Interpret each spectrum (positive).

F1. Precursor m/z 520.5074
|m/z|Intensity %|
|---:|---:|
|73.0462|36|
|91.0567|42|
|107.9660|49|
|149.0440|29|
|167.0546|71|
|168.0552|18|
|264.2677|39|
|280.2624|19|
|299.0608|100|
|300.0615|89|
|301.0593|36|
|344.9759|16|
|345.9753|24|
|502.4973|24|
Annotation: Level 3: Cer 18:1;O2/16:0 | C34H67NO3 | [M+H-H2O]+. Elutes at 11.7 min.
Fragment ions: 280.2624 = C18H34NO+

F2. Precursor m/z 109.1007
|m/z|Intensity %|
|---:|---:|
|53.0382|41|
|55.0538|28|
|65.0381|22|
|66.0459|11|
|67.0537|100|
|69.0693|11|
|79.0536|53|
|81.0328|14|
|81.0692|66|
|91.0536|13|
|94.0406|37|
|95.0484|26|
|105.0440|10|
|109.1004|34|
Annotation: The ion is C8H13+. (p = 0.99). Elutes at 11.7 min.
Fragment ions: 53.0382 = C4H5+ (C4H8 lost); 55.0538 = C4H7+ (C4H6 lost); 65.0381 = C5H5+ (C3H8 lost); 67.0537 = C5H7+ (C3H6 lost); 69.0693 = C5H9+ (C3H4 lost); 79.0536 = C6H7+ (C2H6 lost); 81.0692 = C6H9+ (C2H4 lost); 109.1004 = C8H13+ precursor

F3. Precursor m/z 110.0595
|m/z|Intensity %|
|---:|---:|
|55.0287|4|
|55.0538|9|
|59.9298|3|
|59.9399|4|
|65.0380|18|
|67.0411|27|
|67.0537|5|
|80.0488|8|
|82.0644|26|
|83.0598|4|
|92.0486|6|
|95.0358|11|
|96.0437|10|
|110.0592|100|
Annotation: The ion is C6H8NO+. (p = 1.00). Elutes at 11.7 min.
Fragment ions: 55.0538 = C4H7+ (C2HNO lost); 65.0380 = C5H5+ (CH3NO lost); 67.0537 = C5H7+ (HNCO lost); 80.0488 = C5H6N+ (CH2O lost); 82.0644 = C5H8N+ (CO lost); 92.0486 = C6H6N+ (H2O lost); 95.0358 = C5H5NO+•; 96.0437 = C5H6NO+ (CH2 lost); 110.0592 = C6H8NO+ precursor

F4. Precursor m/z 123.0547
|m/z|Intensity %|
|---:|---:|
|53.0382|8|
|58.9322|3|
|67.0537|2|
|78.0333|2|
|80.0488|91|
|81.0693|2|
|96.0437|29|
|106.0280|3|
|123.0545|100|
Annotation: Neutral formula C6H6N2O ([M+H]+); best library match Nicotinamide, SMILES NC(=O)c1cccnc1. Stereochemistry is not determined. Elutes at 11.7 min.
Fragment ions: 53.0382 = C4H5+ (C2H2N2O lost); 78.0333 = C5H4N+ (CH3NO lost); 80.0488 = C5H6N+ (HNCO lost); 96.0437 = C5H6NO+ (HCN lost); 106.0280 = C6H4NO+ (NH3 lost); 123.0545 = C6H7N2O+ precursor

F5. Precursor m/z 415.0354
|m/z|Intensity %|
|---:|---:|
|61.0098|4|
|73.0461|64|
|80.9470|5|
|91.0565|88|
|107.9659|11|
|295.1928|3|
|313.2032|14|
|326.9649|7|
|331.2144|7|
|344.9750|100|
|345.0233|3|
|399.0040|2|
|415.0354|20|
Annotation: Unknown. Elutes at 11.8 min.

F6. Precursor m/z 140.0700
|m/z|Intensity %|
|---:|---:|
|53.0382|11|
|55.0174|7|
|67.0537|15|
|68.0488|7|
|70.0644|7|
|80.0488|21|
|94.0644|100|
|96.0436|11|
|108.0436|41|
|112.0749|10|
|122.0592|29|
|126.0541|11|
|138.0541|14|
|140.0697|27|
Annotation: The ion is C7H10NO2+. (p = 1.00). Elutes at 11.7 min.
Chance of each structure: deferiprone, Cc1c(O)c(=O)ccn1C as [M+H]+, p=0.07; 5-(hydroxymethyl)-1-methylpyrrole-2-carbaldehyde, Cn1c(C=O)ccc1CO as [M+H]+, p=0.06; 1,4-dimethylpyridin-1-ium-2,3-diol, Cc1cc[n+](C)c(O)c1O as [M+H]+, p=0.03; not listed, p=0.84
Fragment ions: 53.0382 = C4H5+ (C3H5NO2 lost); 55.0174 = C3H3O+ (C4H7NO lost); 67.0537 = C5H7+ (C2H3NO2 lost); 68.0488 = C4H6N+ (C3H4O2 lost); 70.0644 = C4H8N+ (C3H2O2 lost); 80.0488 = C5H6N+ (C2H4O2 lost); 94.0644 = C6H8N+ (CH2O2 lost); 96.0436 = C5H6NO+ (C2H4O lost); 108.0436 = C6H6NO+ (CH4O lost); 112.0749 = C6H10NO+ (CO lost); 122.0592 = C7H8NO+ (H2O lost); 126.0541 = C6H8NO2+ (CH2 lost); 140.0697 = C7H10NO2+ precursor

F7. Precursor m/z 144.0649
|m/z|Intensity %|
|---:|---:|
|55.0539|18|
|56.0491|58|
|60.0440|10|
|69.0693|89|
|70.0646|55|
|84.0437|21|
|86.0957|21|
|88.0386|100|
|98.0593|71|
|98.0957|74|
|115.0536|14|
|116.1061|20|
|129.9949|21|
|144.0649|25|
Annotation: The ion is C6H10NO3+. (p = 0.98). Elutes at 11.8 min.
Fragment ions: 55.0539 = C4H7+ (C2H3NO3 lost); 56.0491 = C3H6N+ (C3H4O3 lost); 60.0440 = C2H6NO+ (C4H4O2 lost); 69.0693 = C5H9+ (CHNO3 lost); 70.0646 = C4H8N+ (C2H2O3 lost); 84.0437 = C4H6NO+ (C2H4O2 lost); 88.0386 = C3H6NO2+ (C3H4O lost); 98.0593 = C5H8NO+ (CH2O2 lost); 144.0649 = C6H10NO3+ precursor

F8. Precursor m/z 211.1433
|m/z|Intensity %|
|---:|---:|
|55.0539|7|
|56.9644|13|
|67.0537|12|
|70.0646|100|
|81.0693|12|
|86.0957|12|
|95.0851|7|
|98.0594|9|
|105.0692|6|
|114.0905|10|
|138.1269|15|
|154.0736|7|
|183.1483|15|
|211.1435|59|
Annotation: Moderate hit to Cyclo(proline-leucine), CC(C)CC1NC(=O)C2CCCN2C1=O; C11H18N2O2 as [M+H]+. The formula is firmer than the structure. Elutes at 11.8 min.
Fragment ions: 70.0646 = C4H8N+ (C7H11NO2 lost); 86.0957 = C5H12N+ (C6H7NO2 lost); 98.0594 = C5H8NO+ (C6H11NO lost); 114.0905 = C6H12NO+ (C5H7NO lost); 138.1269 = C9H16N+ (C2H3NO2 lost); 183.1483 = C10H19N2O+ (CO lost); 211.1435 = C11H19N2O2+ precursor

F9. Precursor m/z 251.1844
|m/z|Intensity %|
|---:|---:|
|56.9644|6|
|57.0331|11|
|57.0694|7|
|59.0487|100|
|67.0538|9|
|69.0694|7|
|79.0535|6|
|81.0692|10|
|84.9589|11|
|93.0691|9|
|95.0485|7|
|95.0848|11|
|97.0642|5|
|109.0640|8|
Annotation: Likely formula C12H26O5 ([M+H]+, ion C12H27O5+). (p = 0.98). Elutes at 11.8 min.
Chance of each structure for C12H26O5 [M+H]+: Tetrapropylene glycol, CC(O)COC(C)COC(C)COC(C)CO, p=0.33; CCC(O)OC(C)COCC(C)OC(O)CC, p=0.05; CC(O)COC(C)COCC(C)OCC(C)O, p=0.04; not listed, p=0.58
Fragment ions: 57.0331 = C3H5O+ (C9H22O4 lost); 57.0694 = C4H9+ (C8H18O5 lost); 59.0487 = C3H7O+ (C9H20O4 lost); 67.0538 = C5H7+ (C7H20O5 lost); 69.0694 = C5H9+ (C7H18O5 lost); 79.0535 = C6H7+ (C6H20O5 lost); 81.0692 = C6H9+ (C6H18O5 lost); 93.0691 = C7H9+ (C5H18O5 lost); 95.0485 = C6H7O+ (C6H20O4 lost); 95.0848 = C7H11+ (C5H16O5 lost); 97.0642 = C6H9O+ (C6H18O4 lost); 109.0640 = C7H9O+ (C5H18O4 lost)

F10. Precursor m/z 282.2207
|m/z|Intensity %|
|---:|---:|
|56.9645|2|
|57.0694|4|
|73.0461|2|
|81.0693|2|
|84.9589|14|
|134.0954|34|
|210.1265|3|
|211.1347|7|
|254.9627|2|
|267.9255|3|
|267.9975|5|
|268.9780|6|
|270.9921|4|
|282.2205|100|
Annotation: The ion is C20H28N+. Likely class: Benzene and substituted derivatives. (p = 0.98). Elutes at 11.8 min.
Chance of each structure for C20H27N [M+H]+: N-phenyl-4-(2,4,4-trimethylpentan-2-yl)aniline, CC(C)(C)CC(C)(C)c1ccc(Nc2ccccc2)cc1, p=0.14; DBDPA, CC(C)(C)c1ccc(Nc2ccc(C(C)(C)C)cc2)cc1, p=0.04; not listed, p=0.82
Fragment ions: 57.0694 = C4H9+; 81.0693 = C6H9+; 134.0954 = C9H12N+ (C11H16 lost); 210.1265 = C15H16N+ (C5H12 lost); 211.1347 = C15H17N+•; 282.2205 = C20H28N+ precursor

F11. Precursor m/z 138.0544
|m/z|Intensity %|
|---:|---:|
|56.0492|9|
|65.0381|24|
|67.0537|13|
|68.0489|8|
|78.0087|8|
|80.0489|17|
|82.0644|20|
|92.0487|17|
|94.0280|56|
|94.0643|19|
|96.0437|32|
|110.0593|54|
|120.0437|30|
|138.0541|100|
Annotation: The ion is C7H8NO2+. (p = 0.99). Elutes at 11.8 min.
Fragment ions: 56.0492 = C3H6N+ (C4H2O2 lost); 65.0381 = C5H5+ (C2H3NO2 lost); 67.0537 = C5H7+ (C2HNO2 lost); 68.0489 = C4H6N+ (C3H2O2 lost); 80.0489 = C5H6N+ (C2H2O2 lost); 82.0644 = C5H8N+ (C2O2 lost); 92.0487 = C6H6N+ (CH2O2 lost); 94.0280 = C5H4NO+ (C2H4O lost); 94.0643 = C6H8N+ (CO2 lost); 96.0437 = C5H6NO+ (C2H2O lost); 110.0593 = C6H8NO+ (CO lost); 120.0437 = C7H6NO+ (H2O lost); 138.0541 = C7H8NO2+ precursor

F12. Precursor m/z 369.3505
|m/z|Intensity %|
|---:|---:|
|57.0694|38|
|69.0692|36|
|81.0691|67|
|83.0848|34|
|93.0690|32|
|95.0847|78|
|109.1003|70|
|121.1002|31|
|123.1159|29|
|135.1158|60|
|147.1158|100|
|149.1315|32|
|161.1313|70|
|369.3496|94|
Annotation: The ion is C27H45+. (p = 1.00). Elutes at 11.8 min.
Fragment ions: 57.0694 = C4H9+; 69.0692 = C5H9+; 81.0691 = C6H9+; 83.0848 = C6H11+; 93.0690 = C7H9+; 95.0847 = C7H11+; 109.1003 = C8H13+; 121.1002 = C9H13+; 123.1159 = C9H15+; 135.1158 = C10H15+; 147.1158 = C11H15+; 149.1315 = C11H17+; 161.1313 = C12H17+; 369.3496 = C27H45+ precursor

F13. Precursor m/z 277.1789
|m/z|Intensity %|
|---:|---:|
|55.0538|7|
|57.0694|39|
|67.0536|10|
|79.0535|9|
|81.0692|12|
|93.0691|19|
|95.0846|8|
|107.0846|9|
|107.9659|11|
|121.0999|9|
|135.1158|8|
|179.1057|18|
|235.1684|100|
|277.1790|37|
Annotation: The ion is C17H25O3+. (p = 1.00). Elutes at 11.8 min.
Fragment ions: 55.0538 = C4H7+; 57.0694 = C4H9+; 67.0536 = C5H7+; 79.0535 = C6H7+ (C11H18O3 lost); 81.0692 = C6H9+ (C11H16O3 lost); 93.0691 = C7H9+ (C10H16O3 lost); 95.0846 = C7H11+ (C10H14O3 lost); 107.0846 = C8H11+ (C9H14O3 lost); 121.0999 = C9H13+ (C8H12O3 lost); 135.1158 = C10H15+ (C7H10O3 lost); 179.1057 = C11H15O2+ (C6H10O lost); 235.1684 = C15H23O2+ (C2H2O lost); 277.1790 = C17H25O3+ precursor

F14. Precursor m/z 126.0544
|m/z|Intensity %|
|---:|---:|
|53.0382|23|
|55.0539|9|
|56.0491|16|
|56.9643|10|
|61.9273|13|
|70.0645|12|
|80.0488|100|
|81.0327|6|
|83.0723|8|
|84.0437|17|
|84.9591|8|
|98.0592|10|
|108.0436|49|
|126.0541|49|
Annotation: Likely formula C6H7NO2 ([M+H]+, ion C6H8NO2+). (p = 0.77). Elutes at 11.8 min.
Chance of each structure for C6H7NO2 [M+H]+: 4-Aminocatechol, Nc1ccc(O)c(O)c1, p=0.12; 4-iminocyclohexa-1,5-diene-1,3-diol, N=C1C=CC(O)=CC1O, p=0.04; 3-aminobenzene-1,2-diol, Nc1cccc(O)c1O, p=0.03; not listed, p=0.81
Fragment ions: 53.0382 = C4H5+ (C2H3NO2 lost); 55.0539 = C4H7+ (C2HNO2 lost); 56.0491 = C3H6N+ (C3H2O2 lost); 70.0645 = C4H8N+ (C2O2 lost); 80.0488 = C5H6N+ (CH2O2 lost); 81.0327 = C5H5O+ (CH3NO lost); 84.0437 = C4H6NO+ (C2H2O lost); 98.0592 = C5H8NO+ (CO lost); 108.0436 = C6H6NO+ (H2O lost); 126.0541 = C6H8NO2+ precursor

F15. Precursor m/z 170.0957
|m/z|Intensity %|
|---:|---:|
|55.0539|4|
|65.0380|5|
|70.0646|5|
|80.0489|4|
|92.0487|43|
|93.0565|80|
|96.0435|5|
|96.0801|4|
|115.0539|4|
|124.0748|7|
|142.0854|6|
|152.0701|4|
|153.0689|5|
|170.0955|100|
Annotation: The ion is C12H12N+. (p = 1.00). Elutes at 11.8 min.
Fragment ions: 55.0539 = C4H7+ (C8H5N lost); 65.0380 = C5H5+ (C7H7N lost); 70.0646 = C4H8N+ (C8H4 lost); 80.0489 = C5H6N+ (C7H6 lost); 92.0487 = C6H6N+ (C6H6 lost); 93.0565 = C6H7N+•; 115.0539 = C9H7+ (C3H5N lost); 153.0689 = C12H9+ (NH3 lost); 170.0955 = C12H12N+ precursor

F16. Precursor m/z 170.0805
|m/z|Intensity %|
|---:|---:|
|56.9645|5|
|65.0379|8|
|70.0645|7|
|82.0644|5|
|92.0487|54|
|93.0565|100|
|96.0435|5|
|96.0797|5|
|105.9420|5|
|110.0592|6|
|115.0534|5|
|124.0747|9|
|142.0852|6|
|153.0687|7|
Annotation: Likely formula C8H11NO3 ([M+H]+, ion C8H12NO3+). (p = 0.71). Elutes at 11.7 min.
Chance of each structure for C8H11NO3 [M+H]+: pyridoxine, Cc1ncc(CO)c(CO)c1O, p=0.12; 2-hydroxy-1-[1-(2-hydroxyethyl)pyrrol-2-yl]ethanone, O=C(CO)c1cccn1CCO, p=0.06; 7-(hydroxymethyl)-2,3-dihydro-1H-pyrrolizine-1,2-diol, OCc1ccn2c1C(O)C(O)C2, p=0.04; not listed, p=0.78
Fragment ions: 65.0379 = C5H5+ (C3H7NO3 lost); 70.0645 = C4H8N+ (C4H4O3 lost); 82.0644 = C5H8N+ (C3H4O3 lost); 92.0487 = C6H6N+ (C2H6O3 lost); 93.0565 = C6H7N+•; 96.0435 = C5H6NO+ (C3H6O2 lost); 96.0797 = C6H10N+ (C2H2O3 lost); 110.0592 = C6H8NO+ (C2H4O2 lost); 124.0747 = C7H10NO+ (CH2O2 lost); 142.0852 = C7H12NO2+ (CO lost)

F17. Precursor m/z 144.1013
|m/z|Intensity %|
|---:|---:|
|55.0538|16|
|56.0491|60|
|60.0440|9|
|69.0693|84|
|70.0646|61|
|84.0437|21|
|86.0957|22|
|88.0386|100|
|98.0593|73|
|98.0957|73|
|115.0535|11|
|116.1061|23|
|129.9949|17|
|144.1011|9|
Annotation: The ion is C7H14NO2+. (p = 0.99). Elutes at 11.7 min.
Fragment ions: 55.0538 = C4H7+ (C3H7NO2 lost); 56.0491 = C3H6N+ (C4H8O2 lost); 60.0440 = C2H6NO+ (C5H8O lost); 69.0693 = C5H9+ (C2H5NO2 lost); 70.0646 = C4H8N+ (C3H6O2 lost); 84.0437 = C4H6NO+ (C3H8O lost); 86.0957 = C5H12N+ (C2H2O2 lost); 88.0386 = C3H6NO2+ (C4H8 lost); 98.0593 = C5H8NO+ (C2H6O lost); 98.0957 = C6H12N+ (CH2O2 lost); 116.1061 = C6H14NO+ (CO lost); 144.1011 = C7H14NO2+ precursor

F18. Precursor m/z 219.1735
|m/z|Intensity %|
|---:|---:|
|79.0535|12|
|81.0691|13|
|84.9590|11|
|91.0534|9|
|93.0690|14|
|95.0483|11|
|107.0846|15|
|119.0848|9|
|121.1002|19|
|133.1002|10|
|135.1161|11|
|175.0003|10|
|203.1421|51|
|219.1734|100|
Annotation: The ion is C15H23O+. (p = 1.00). Elutes at 11.8 min.
Chance of each structure for C15H24O2 [M+H-H2O]+: 3,5-Di-tert-butyl-4-hydroxybenzyl alcohol, CC(C)(C)c1cc(CO)cc(C(C)(C)C)c1O, p=0.46; not listed, p=0.54
Fragment ions: 79.0535 = C6H7+ (C9H16O lost); 81.0691 = C6H9+ (C9H14O lost); 91.0534 = C7H7+ (C8H16O lost); 93.0690 = C7H9+ (C8H14O lost); 95.0483 = C6H7O+ (C9H16 lost); 107.0846 = C8H11+ (C7H12O lost); 119.0848 = C9H11+ (C6H12O lost); 121.1002 = C9H13+ (C6H10O lost); 133.1002 = C10H13+ (C5H10O lost); 135.1161 = C10H15+ (C5H8O lost); 203.1421 = C14H19O+ (CH4 lost); 219.1734 = C15H23O+ precursor

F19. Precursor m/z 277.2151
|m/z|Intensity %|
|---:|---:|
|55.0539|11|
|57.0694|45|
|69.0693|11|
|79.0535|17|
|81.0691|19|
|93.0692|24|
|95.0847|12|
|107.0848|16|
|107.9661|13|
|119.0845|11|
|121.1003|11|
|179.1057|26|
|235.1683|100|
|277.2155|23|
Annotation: The ion is C18H29O2+. (p = 1.00). Elutes at 11.7 min.
Fragment ions: 55.0539 = C4H7+; 57.0694 = C4H9+; 69.0693 = C5H9+; 79.0535 = C6H7+ (C12H22O2 lost); 81.0691 = C6H9+ (C12H20O2 lost); 93.0692 = C7H9+ (C11H20O2 lost); 95.0847 = C7H11+ (C11H18O2 lost); 107.0848 = C8H11+ (C10H18O2 lost); 119.0845 = C9H11+ (C9H18O2 lost); 121.1003 = C9H13+ (C9H16O2 lost); 179.1057 = C11H15O2+ (C7H14 lost); 235.1683 = C15H23O2+ (C3H6 lost); 277.2155 = C18H29O2+ precursor

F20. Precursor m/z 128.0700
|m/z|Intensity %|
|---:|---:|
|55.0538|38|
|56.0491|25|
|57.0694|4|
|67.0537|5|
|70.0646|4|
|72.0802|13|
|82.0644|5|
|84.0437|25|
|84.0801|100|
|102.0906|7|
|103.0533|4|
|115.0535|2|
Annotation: The ion is C6H10NO2+. (p = 0.99). Elutes at 11.6 min.
Fragment ions: 55.0538 = C4H7+ (C2H3NO2 lost); 56.0491 = C3H6N+ (C3H4O2 lost); 67.0537 = C5H7+ (CH3NO2 lost); 70.0646 = C4H8N+ (C2H2O2 lost); 72.0802 = C4H10N+ (C2O2 lost); 82.0644 = C5H8N+ (CH2O2 lost); 84.0437 = C4H6NO+ (C2H4O lost); 84.0801 = C5H10N+ (CO2 lost)

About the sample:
Acquired on: Orbitrap Fusion Lumos
Run type: blank
Method: C18 HSS T3, positive mode
Project: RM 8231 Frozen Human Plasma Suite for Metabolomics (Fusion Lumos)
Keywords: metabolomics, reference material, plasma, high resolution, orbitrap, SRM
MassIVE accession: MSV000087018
